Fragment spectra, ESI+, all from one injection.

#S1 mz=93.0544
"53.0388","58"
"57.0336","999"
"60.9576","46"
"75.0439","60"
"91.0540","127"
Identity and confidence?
Ion C3H9O3+, likely [M+H]+ of C3H8O3; structure open. Likely class: Organooxygen compounds. Estimated probability 1.00. Observed at 0.9 min.
Candidates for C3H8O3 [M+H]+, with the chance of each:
Glycerol, OCC(O)CO (0.62)
other (0.38)
Peaks:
75.0439: C3H7O2+ loss of H2O
57.0336: C3H5O+ loss of 2 H2O

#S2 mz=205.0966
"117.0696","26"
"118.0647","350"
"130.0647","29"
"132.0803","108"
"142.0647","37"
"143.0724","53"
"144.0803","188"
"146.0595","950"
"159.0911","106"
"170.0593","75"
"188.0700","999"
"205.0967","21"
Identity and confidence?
[M+H]+, C11H12N2O2, NC(Cc1c[nH]c2ccccc12)C(=O)O, Tryptophan [level 2]. Compound class: Organoheterocyclic compounds > Indoles and derivatives. Observed at 0.9 min.
Peaks:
205.0967: C11H13N2O2+ precursor
188.0700: C11H10NO2+ loss of NH3
170.0593: C11H8NO+ loss of H2O + NH3
159.0911: C10H11N2+ tryptophan immonium
146.0595: C9H8NO+ loss of C2H5NO
144.0803: C10H10N+ loss of CH3NO2
142.0647: C10H8N+ loss of CH5NO2
132.0803: C9H10N+ loss of C2H3NO2
130.0647: C9H8N+ indolylmethyl (quinolinium)
118.0647: C8H8N+ loss of C3H5NO2
117.0696: C9H9+ loss of C2H4N2O2

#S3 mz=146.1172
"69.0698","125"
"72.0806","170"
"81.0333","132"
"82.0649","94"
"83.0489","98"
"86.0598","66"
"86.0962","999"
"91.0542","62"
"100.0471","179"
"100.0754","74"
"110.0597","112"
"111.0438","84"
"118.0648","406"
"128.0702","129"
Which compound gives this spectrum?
Ion formula C7H16NO2+; adduct and structure open. Likely class: Carboxylic acids and derivatives. Estimated probability 1.00. Observed at 0.7 min.
Peaks:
100.0754: C5H10NO+ loss of C2H6O
86.0962: C5H12N+ loss of C2H4O2
86.0598: C4H8NO+ loss of C3H8O
83.0489: C5H7O+ loss of C2H9NO
82.0649: C5H8N+ loss of C2H8O2
72.0806: C4H10N+ loss of C3H6O2
69.0698: C5H9+ loss of C2H7NO2

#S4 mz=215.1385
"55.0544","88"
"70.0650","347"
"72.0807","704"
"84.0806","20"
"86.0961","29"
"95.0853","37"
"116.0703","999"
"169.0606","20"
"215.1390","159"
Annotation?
Valylproline, C10H18N2O3, [M+H]+, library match (level 2). SMILES CC(C)C(N)C(=O)N1CCCC1C(=O)O. Class: Carboxylic acids and derivatives. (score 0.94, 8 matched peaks). Observed at 0.6 min.
Peaks:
215.1390: C10H19N2O3+ precursor
116.0703: C5H10NO2+ loss of C5H9NO
86.0961: C5H12N+
84.0806: C5H10N+
72.0807: C4H10N+ valine immonium
70.0650: C4H8N+ pyrrolinium (proline/pyrrolidine immonium)
55.0544: C4H7+

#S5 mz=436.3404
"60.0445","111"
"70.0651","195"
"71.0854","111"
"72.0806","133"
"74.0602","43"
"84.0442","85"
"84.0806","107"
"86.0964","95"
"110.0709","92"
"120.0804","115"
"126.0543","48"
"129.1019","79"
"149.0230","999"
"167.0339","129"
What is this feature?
Ion C26H46NO4+, likely [M+NH4]+ of C26H42O4; structure open. Likely class: Benzene and substituted derivatives. Estimated probability 0.97. Observed at 0.9 min.
Peaks:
167.0339: C8H7O4+
149.0230: C8H5O3+
71.0854: C5H11+

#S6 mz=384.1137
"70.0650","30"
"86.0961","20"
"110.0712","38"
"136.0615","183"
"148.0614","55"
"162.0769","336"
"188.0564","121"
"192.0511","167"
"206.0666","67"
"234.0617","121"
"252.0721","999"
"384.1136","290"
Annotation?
S-N6-succinyladenosine, C14H17N5O8, [M+H]+, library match (level 2). SMILES O=C(O)CC(Nc1ncnc2c1ncn2C1OC(CO)C(O)C1O)C(=O)O. Belongs to Purine nucleosides. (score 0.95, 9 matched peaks). Observed at 0.9 min.
Peaks:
384.1136: C14H18N5O8+ precursor
252.0721: C9H10N5O4+
234.0617: C9H8N5O3+
206.0666: C8H8N5O2+
192.0511: C7H6N5O2+
188.0564: C8H6N5O+
162.0769: C7H8N5+
148.0614: C6H6N5+
136.0615: C5H6N5+ protonated adenine

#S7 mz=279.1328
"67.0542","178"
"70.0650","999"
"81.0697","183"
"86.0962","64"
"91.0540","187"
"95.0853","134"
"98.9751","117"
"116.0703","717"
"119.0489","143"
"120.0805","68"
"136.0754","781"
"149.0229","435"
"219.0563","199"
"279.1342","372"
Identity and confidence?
[M+H]+ of C14H18N2O4. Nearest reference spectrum tyrosyl-proline, NC(Cc1ccc(O)cc1)C(=O)N1CCCC1C(=O)O; the fit is partial, so an isomer is as likely. Compound class: Carboxylic acids and derivatives. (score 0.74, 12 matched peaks). Observed at 0.6 min.
Peaks:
279.1342: C14H19N2O4+ precursor
149.0229: C8H5O3+
136.0754: C8H10NO+
120.0805: C8H10N+
119.0489: C8H7O+
116.0703: C5H10NO2+
91.0540: C7H7+
86.0962: C5H12N+
70.0650: C4H8N+

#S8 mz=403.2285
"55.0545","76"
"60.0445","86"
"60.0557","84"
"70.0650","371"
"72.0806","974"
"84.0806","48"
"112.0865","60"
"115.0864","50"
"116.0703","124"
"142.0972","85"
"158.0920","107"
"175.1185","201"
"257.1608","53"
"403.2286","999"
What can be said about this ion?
Ion C16H31N6O6+, likely [M+H]+ of C16H30N6O6; structure open. Likely class: Polypeptides. Estimated probability 0.99. Observed at 0.6 min.
Peaks:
403.2286: C16H31N6O6+ precursor
257.1608: C11H21N4O3+
175.1185: C6H15N4O2+
158.0920: C6H12N3O2+
142.0972: C6H12N3O+
116.0703: C5H10NO2+
115.0864: C5H11N2O+
112.0865: C5H10N3+
84.0806: C5H10N+
72.0806: C4H10N+
70.0650: C4H8N+
60.0445: C2H6NO+
55.0545: C4H7+

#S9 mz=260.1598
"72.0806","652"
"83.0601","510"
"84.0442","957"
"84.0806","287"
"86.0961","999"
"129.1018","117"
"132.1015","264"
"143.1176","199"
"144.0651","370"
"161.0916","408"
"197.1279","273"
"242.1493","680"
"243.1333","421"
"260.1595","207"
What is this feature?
Ion C11H22N3O4+, likely [M+H]+ of C11H21N3O4; structure open. Likely class: Carboxylic acids and derivatives. Estimated probability 0.98. Observed at 0.6 min.
Candidates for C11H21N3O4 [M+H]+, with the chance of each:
Gln-Ile, CCC(C)C(NC(=O)C(N)CCC(N)=O)C(=O)O (0.12)
other (0.88)
Peaks:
260.1595: C11H22N3O4+ precursor
243.1333: C11H19N2O4+ loss of NH3
242.1493: C11H20N3O3+ loss of H2O
197.1279: C10H17N2O2+ loss of CH5NO2
161.0916: C6H13N2O3+ loss of C5H9NO
144.0651: C6H10NO3+
143.1176: C7H15N2O+
132.1015: C6H14NO2+
129.1018: C6H13N2O+
86.0961: C5H12N+
84.0806: C5H10N+
84.0442: C4H6NO+
83.0601: C4H7N2+
72.0806: C4H10N+

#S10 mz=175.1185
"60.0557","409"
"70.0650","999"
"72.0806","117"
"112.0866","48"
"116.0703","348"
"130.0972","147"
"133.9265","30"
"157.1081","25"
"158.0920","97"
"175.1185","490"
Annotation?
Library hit: Arginine; C6H14N4O2; [M+H]+; N=C(N)NCCCC(N)C(=O)O. Regioisomers cannot be ruled out by MS2. Belongs to Organic acids and derivatives > Carboxylic acids and derivatives. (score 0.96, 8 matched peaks) May be an in-source fragment of S8. Observed at 0.6 min.
Peaks:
175.1185: C6H15N4O2+ precursor
158.0920: C6H12N3O2+ loss of NH3
130.0972: C5H12N3O+ loss of CH3NO
116.0703: C5H10NO2+ loss of CH5N3
112.0866: C5H10N3+ loss of CH5NO2
72.0806: C4H10N+
70.0650: C4H8N+

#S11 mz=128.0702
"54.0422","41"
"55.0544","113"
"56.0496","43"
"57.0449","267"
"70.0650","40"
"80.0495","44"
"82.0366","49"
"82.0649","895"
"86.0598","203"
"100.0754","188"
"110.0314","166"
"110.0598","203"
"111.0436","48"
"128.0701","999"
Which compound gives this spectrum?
Ion formula C6H10NO2+; adduct and structure open. Estimated probability 1.00. Observed at 0.8 min.
Peaks:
128.0701: C6H10NO2+ precursor
111.0436: C6H7O2+ loss of NH3
110.0598: C6H8NO+ loss of H2O
100.0754: C5H10NO+ loss of CO
86.0598: C4H8NO+ loss of C2H2O
82.0649: C5H8N+ loss of CH2O2
80.0495: C5H6N+ loss of CH4O2
70.0650: C4H8N+ loss of C2H2O2
56.0496: C3H6N+ loss of C3H4O2
55.0544: C4H7+ loss of C2H3NO2

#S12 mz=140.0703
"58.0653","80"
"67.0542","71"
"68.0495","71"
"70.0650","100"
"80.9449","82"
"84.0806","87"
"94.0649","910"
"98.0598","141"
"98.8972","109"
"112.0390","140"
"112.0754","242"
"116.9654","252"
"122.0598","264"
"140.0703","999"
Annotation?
Ion formula C7H10NO2+; adduct and structure open. Estimated probability 0.99. Observed at 0.6 min.
Peaks:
140.0703: C7H10NO2+ precursor
122.0598: C7H8NO+ loss of H2O
112.0754: C6H10NO+ loss of CO
112.0390: C5H6NO2+ loss of C2H4
98.0598: C5H8NO+ loss of C2H2O
94.0649: C6H8N+ loss of CH2O2
84.0806: C5H10N+ loss of C2O2
70.0650: C4H8N+ loss of C3H2O2
68.0495: C4H6N+ loss of C3H4O2
67.0542: C5H7+ loss of C2H3NO2
58.0653: C3H8N+ loss of C4H2O2

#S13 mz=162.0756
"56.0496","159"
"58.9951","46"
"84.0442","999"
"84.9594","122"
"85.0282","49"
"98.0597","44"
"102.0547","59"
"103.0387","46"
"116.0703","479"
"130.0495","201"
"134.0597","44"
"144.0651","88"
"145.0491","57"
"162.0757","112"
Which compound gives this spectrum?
Level 3: C6H11NO4 | [M+H]+ | Glutamic acid gamma methyl ester or isomer | COC(=O)CCC(N)C(=O)O. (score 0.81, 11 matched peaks). Observed at 0.8 min.
Peaks:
162.0757: C6H12NO4+ precursor
145.0491: C6H9O4+ loss of NH3
144.0651: C6H10NO3+ loss of H2O
130.0495: C5H8NO3+ loss of CH4O
116.0703: C5H10NO2+ loss of CH2O2
103.0387: C4H7O3+ loss of C2H5NO
102.0547: C4H8NO2+ loss of C2H4O2
98.0597: C5H8NO+ loss of CH2O2 + H2O
85.0282: C4H5O2+ loss of C2H7NO2
84.0442: C4H6NO+ loss of C2H6O3
56.0496: C3H6N+

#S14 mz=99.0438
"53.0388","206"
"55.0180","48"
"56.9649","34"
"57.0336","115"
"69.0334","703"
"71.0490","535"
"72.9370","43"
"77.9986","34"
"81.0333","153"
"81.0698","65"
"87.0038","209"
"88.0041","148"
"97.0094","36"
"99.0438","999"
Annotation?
Tentative composition C5H7O2+. Estimated probability 0.64. Observed at 0.8 min.
Peaks:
99.0438: C5H7O2+ precursor
81.0333: C5H5O+ loss of H2O
71.0490: C4H7O+ loss of CO
69.0334: C4H5O+ loss of CH2O
57.0336: C3H5O+ loss of C2H2O
55.0180: C3H3O+ loss of C2H4O
53.0388: C4H5+ loss of CH2O2

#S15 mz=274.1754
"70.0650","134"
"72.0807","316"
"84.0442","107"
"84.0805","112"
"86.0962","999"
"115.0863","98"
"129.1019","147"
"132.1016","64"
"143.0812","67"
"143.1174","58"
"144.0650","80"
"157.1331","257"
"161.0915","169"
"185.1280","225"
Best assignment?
Ion C12H24N3O4+, likely [M+H]+ of C12H23N3O4; structure open. Likely class: Polypeptides. Estimated probability 0.96. Observed at 0.8 min.
Candidates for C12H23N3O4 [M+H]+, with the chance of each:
Ile-Ala-Ala, CCC(C)C(N)C(=O)NC(C)C(=O)NC(C)C(=O)O (0.15)
Leu-Ala-Ala, CC(C)CC(N)C(=O)NC(C)C(=O)NC(C)C(=O)O (0.11)
other (0.74)
Peaks:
185.1280: C9H17N2O2+ loss of C3H7NO2
161.0915: C6H13N2O3+
157.1331: C8H17N2O+
144.0650: C6H10NO3+
143.1174: C7H15N2O+
143.0812: C6H11N2O2+
132.1016: C6H14NO2+
129.1019: C6H13N2O+
115.0863: C5H11N2O+
86.0962: C5H12N+
84.0805: C5H10N+
84.0442: C4H6NO+
72.0807: C4H10N+
70.0650: C4H8N+

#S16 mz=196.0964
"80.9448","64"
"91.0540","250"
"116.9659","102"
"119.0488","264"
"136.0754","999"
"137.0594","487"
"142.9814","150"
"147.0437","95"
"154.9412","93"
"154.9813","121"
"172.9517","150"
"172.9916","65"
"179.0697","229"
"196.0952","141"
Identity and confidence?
Level 3: C10H13NO3 | [M+H]+ | Tyrosine methyl ester or isomer | COC(=O)C(N)Cc1ccc(O)cc1. (Carboxylic acids and derivatives). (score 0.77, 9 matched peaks). Observed at 0.7 min.
Peaks:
196.0952: C10H14NO3+ precursor
179.0697: C10H11O3+ loss of NH3
147.0437: C9H7O2+ loss of CH7NO
137.0594: C8H9O2+ loss of C2H5NO
136.0754: C8H10NO+ loss of C2H4O2
119.0488: C8H7O+ loss of C2H7NO2
91.0540: C7H7+

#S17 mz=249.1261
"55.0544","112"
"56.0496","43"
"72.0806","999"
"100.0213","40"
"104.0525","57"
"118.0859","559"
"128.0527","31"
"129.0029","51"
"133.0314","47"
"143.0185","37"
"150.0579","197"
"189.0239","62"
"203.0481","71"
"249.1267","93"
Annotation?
C10H20N2O3S, [M+H]+: CSCCC(NC(=O)C(N)C(C)C)C(=O)O or an isomer (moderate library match). Belongs to Organic acids and derivatives > Carboxylic acids and derivatives. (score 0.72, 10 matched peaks). Observed at 0.6 min.
Peaks:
249.1267: C10H21N2O3S+ precursor
150.0579: C5H12NO2S+ loss of C5H9NO
133.0314: C5H9O2S+
104.0525: C4H10NS+
72.0806: C4H10N+
56.0496: C3H6N+
55.0544: C4H7+

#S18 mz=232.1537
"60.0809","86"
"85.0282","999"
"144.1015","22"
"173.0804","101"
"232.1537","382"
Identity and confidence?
Lipid CAR 4:0 (C11H22NO4, [M]+), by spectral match. The spectrum gives chain length, not branching or attachment site. (acylcarnitine). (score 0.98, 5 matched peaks). Observed at 0.6 min.
Peaks:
232.1537: C11H22NO4+ precursor
173.0804: C8H13O4+ loss of C3H9N
144.1015: C7H14NO2+ loss of C4H8O2
85.0282: C4H5O2+
60.0809: C3H10N+

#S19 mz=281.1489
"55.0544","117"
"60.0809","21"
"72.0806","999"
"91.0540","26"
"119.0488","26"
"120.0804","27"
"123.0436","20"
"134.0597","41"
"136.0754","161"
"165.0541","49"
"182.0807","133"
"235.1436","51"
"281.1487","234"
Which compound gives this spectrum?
[M+H]+, C14H20N2O4, CC(C)C(N)C(=O)NC(Cc1ccc(O)cc1)C(=O)O, Val-Tyr [level 2]. Belongs to Organic acids and derivatives / Carboxylic acids and derivatives. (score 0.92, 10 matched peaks). Observed at 0.8 min.
Peaks:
281.1487: C14H21N2O4+ precursor
235.1436: C13H19N2O2+ loss of CH2O2
182.0807: C9H12NO3+ loss of C5H9NO
165.0541: C9H9O3+
136.0754: C8H10NO+ tyrosine immonium
123.0436: C7H7O2+
119.0488: C8H7O+
91.0540: C7H7+ benzyl/tropylium
72.0806: C4H10N+ valine immonium
55.0544: C4H7+

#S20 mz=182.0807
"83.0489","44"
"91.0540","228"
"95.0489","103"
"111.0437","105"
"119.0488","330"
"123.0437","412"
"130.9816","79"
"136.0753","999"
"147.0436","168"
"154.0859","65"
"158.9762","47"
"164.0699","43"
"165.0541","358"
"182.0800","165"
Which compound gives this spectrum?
Ion formula C9H12NO3+; adduct and structure open. Likely class: Carboxylic acids and derivatives. Estimated probability 1.00. Observed at 0.9 min.
Peaks:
182.0800: C9H12NO3+ precursor
165.0541: C9H9O3+ loss of NH3
164.0699: C9H10NO2+ loss of H2O
154.0859: C8H12NO2+ loss of CO
147.0436: C9H7O2+ loss of H2O + NH3
136.0753: C8H10NO+ loss of CH2O2
123.0437: C7H7O2+ loss of C2H5NO
119.0488: C8H7O+ loss of CH5NO2
111.0437: C6H7O2+ loss of C3H5NO
95.0489: C6H7O+ loss of C3H5NO2
91.0540: C7H7+ loss of C2H5NO3
83.0489: C5H7O+ loss of C4H5NO2

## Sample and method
Organism or sample type: Mus musculus
Mass spectrometer: Q Exactive
Time: 12 days
Health: Chagas disease (infected)
Stomach position: right
Method: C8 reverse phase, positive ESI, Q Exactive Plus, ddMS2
Material: stomach tissue
Title: Mice GIMap Stomach Positive
